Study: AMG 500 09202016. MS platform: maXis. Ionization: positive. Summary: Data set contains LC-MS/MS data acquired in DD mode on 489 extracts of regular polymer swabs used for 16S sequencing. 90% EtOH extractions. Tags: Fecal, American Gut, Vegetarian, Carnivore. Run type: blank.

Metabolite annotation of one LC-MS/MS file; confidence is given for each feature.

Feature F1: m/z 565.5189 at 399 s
strong (>30%): 265.251 [C18H33O+] 247.243 [C18H31+]
medium (5-30%): 283.263 [C18H35O2+] 529.496 [C36H65O2+ loss of 2 H2O] 266.255 135.117 [C10H15+] 121.102 [C9H13+] 95.086 [C7H11+] 109.100 [C8H13+] 83.087
Assignment: Ion formula C36H69O4+; adduct and structure open. Likely class: Fatty Acyls.

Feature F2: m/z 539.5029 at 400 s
strong (>30%): 265.252 [C18H33O+] 283.261 [C18H35O2+]
medium (5-30%): 247.242 [C18H31+] 95.085 [C7H11+] 223.202 266.255 282.292 191.181 97.067 87.046
Assignment: Ion formula C34H67O4+; adduct and structure open. Likely class: Fatty Acyls.

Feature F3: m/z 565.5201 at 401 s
strong (>30%): 265.253 [C18H33O+]
medium (5-30%): 283.263 [C18H35O2+] 529.496 [C36H65O2+ loss of 2 H2O] 247.244 135.120 83.087 81.071 [C6H9+] 266.255 123.115 95.087
Assignment: Ion formula C36H69O4+; adduct and structure open. Likely class: Fatty Acyls.

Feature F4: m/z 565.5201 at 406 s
strong (>30%): 265.252 [C18H33O+]
medium (5-30%): 283.263 [C18H35O2+] 247.242 [C18H31+] 529.498 [C36H65O2+ loss of 2 H2O] 266.253 83.086 [C6H11+] 97.102 [C7H13+] 121.101 [C9H13+] 135.117 [C10H15+] 163.147 [C12H19+]
Assignment: Ion formula C36H69O4+; adduct and structure open. Likely class: Fatty Acyls.

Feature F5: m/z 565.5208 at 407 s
strong (>30%): 265.253 [C18H33O+] 247.242 [C18H31+]
medium (5-30%): 283.264 [C18H35O2+] 529.498 [C36H65O2+ loss of 2 H2O] 121.101 [C9H13+] 83.087 266.255 149.132 [C11H17+] 135.118 [C10H15+] 139.113
Assignment: Ion formula C36H69O4+; adduct and structure open. Likely class: Fatty Acyls.

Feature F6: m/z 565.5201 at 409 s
strong (>30%): 265.252 [C18H33O+]
medium (5-30%): 247.241 [C18H31+] 283.263 [C18H35O2+] 529.501 97.101 [C7H13+] 95.085 [C7H11+] 266.253 149.132 [C11H17+] 135.116 [C10H15+] 163.150
Assignment: Ion formula C36H69O4+; adduct and structure open. Likely class: Fatty Acyls.

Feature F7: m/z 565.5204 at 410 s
strong (>30%): 265.253 [C18H33O+]
medium (5-30%): 247.242 [C18H31+] 283.263 [C18H35O2+] 266.255 97.102 95.085 [C7H11+] 529.502 149.133 [C11H17+] 121.102 [C9H13+] 81.071 [C6H9+]
Assignment: Ion formula C36H69O4+; adduct and structure open. Likely class: Fatty Acyls.

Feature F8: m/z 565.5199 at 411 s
strong (>30%): 265.252 [C18H33O+]
medium (5-30%): 247.243 [C18H31+] 121.103 266.256 283.262 [C18H35O2+] 97.101 [C7H13+] 135.117 [C10H15+] 95.085 [C7H11+] 529.499 [C36H65O2+ loss of 2 H2O] 83.085 [C6H11+]
Assignment: Ion formula C36H69O4+; adduct and structure open. Likely class: Fatty Acyls.

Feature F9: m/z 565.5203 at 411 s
strong (>30%): 265.253 [C18H33O+]
medium (5-30%): 247.241 [C18H31+] 283.264 [C18H35O2+] 266.258 121.102 [C9H13+] 83.086 [C6H11+] 95.087 81.071 [C6H9+] 529.497 [C36H65O2+ loss of 2 H2O] 135.117 [C10H15+]
Assignment: Ion formula C36H69O4+; adduct and structure open. Likely class: Fatty Acyls.

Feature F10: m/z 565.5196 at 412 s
strong (>30%): 265.253 [C18H33O+]
medium (5-30%): 247.241 [C18H31+] 529.500 [C36H65O2+ loss of 2 H2O] 283.262 [C18H35O2+] 121.102 [C9H13+] 95.087 97.103 83.086 [C6H11+] 135.117 [C10H15+] 266.257
Assignment: Ion formula C36H69O4+; adduct and structure open. Likely class: Fatty Acyls.

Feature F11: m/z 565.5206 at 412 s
strong (>30%): 265.252 [C18H33O+]
medium (5-30%): 247.240 [C18H31+] 283.262 [C18H35O2+] 529.498 [C36H65O2+ loss of 2 H2O] 266.257 135.117 [C10H15+] 95.085 [C7H11+] 149.134 97.102 [C7H13+] 248.245
Assignment: Ion formula C36H69O4+; adduct and structure open. Likely class: Fatty Acyls.

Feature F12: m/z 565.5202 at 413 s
strong (>30%): 265.252 [C18H33O+]
medium (5-30%): 283.263 [C18H35O2+] 266.254 247.243 [C18H31+] 529.492 97.101 [C7H13+] 83.086 [C6H11+] 121.101 [C9H13+] 81.071 [C6H9+] 109.101 [C8H13+]
Assignment: Ion formula C36H69O4+; adduct and structure open. Likely class: Fatty Acyls.

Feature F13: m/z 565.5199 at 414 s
strong (>30%): 265.253 [C18H33O+]
medium (5-30%): 247.242 [C18H31+] 283.263 [C18H35O2+] 529.498 [C36H65O2+ loss of 2 H2O] 83.086 [C6H11+] 95.085 [C7H11+] 97.101 [C7H13+] 121.101 [C9H13+] 266.256 135.117 [C10H15+]
Assignment: Ion formula C36H69O4+; adduct and structure open. Likely class: Fatty Acyls.

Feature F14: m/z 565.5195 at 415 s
strong (>30%): 265.251 [C18H33O+] 283.263 [C18H35O2+]
medium (5-30%): 247.242 [C18H31+] 529.493 95.086 [C7H11+] 266.257 135.117 [C10H15+] 121.101 [C9H13+] 83.086 [C6H11+] 149.131
Assignment: Ion formula C36H69O4+; adduct and structure open.

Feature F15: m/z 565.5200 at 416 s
strong (>30%): 265.252 [C18H33O+] 247.242 [C18H31+]
medium (5-30%): 283.265 266.257 135.117 [C10H15+] 529.495 [C36H65O2+ loss of 2 H2O] 97.102 [C7H13+] 95.085 [C7H11+] 81.071 [C6H9+] 149.133
Assignment: Ion formula C36H69O4+; adduct and structure open. Likely class: Fatty Acyls.

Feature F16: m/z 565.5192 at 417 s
strong (>30%): 265.253 [C18H33O+]
medium (5-30%): 247.243 [C18H31+] 283.264 [C18H35O2+] 97.101 [C7H13+] 529.496 [C36H65O2+ loss of 2 H2O] 121.102 266.255 135.117 [C10H15+] 85.101 [C6H13+] 95.086 [C7H11+]
Assignment: Ion formula C36H69O4+; adduct and structure open. Likely class: Fatty Acyls.

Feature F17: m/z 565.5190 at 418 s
strong (>30%): 265.252 [C18H33O+]
medium (5-30%): 283.262 [C18H35O2+] 247.242 [C18H31+] 266.256 83.086 [C6H11+] 121.101 [C9H13+] 95.086 [C7H11+] 81.070 [C6H9+] 529.501 [C36H65O2+ loss of 2 H2O] 135.117 [C10H15+]
Assignment: Ion formula C36H69O4+; adduct and structure open. Likely class: Fatty Acyls.

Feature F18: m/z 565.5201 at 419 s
strong (>30%): 265.252 [C18H33O+]
medium (5-30%): 247.240 [C18H31+] 266.256 135.117 [C10H15+] 283.263 [C18H35O2+] 83.086 [C6H11+] 95.086 [C7H11+] 149.132 [C11H17+] 97.102 [C7H13+] 529.498 [C36H65O2+ loss of 2 H2O]
Assignment: Ion formula C36H69O4+; adduct and structure open. Likely class: Fatty Acyls.

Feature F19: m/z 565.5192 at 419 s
strong (>30%): 265.252 [C18H33O+]
medium (5-30%): 247.242 [C18H31+] 283.261 [C18H35O2+] 266.254 97.101 [C7H13+] 135.117 [C10H15+] 149.133 95.086 [C7H11+] 109.102 [C8H13+] 81.071
Assignment: Level 3: related to DG 36:2, with -C3H4O (-56.0262 Da). (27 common, 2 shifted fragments) That gives C36H68O4 ([M+H]+). The formula is firmer than the structure.

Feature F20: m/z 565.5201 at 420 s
strong (>30%): 265.252 [C18H33O+]
medium (5-30%): 247.241 [C18H31+] 283.264 [C18H35O2+] 266.255 83.085 [C6H11+] 95.086 [C7H11+] 529.502 81.071 [C6H9+] 135.118 [C10H15+] 121.102 [C9H13+]
Assignment: Ion formula C36H69O4+; adduct and structure open. Likely class: Fatty Acyls.
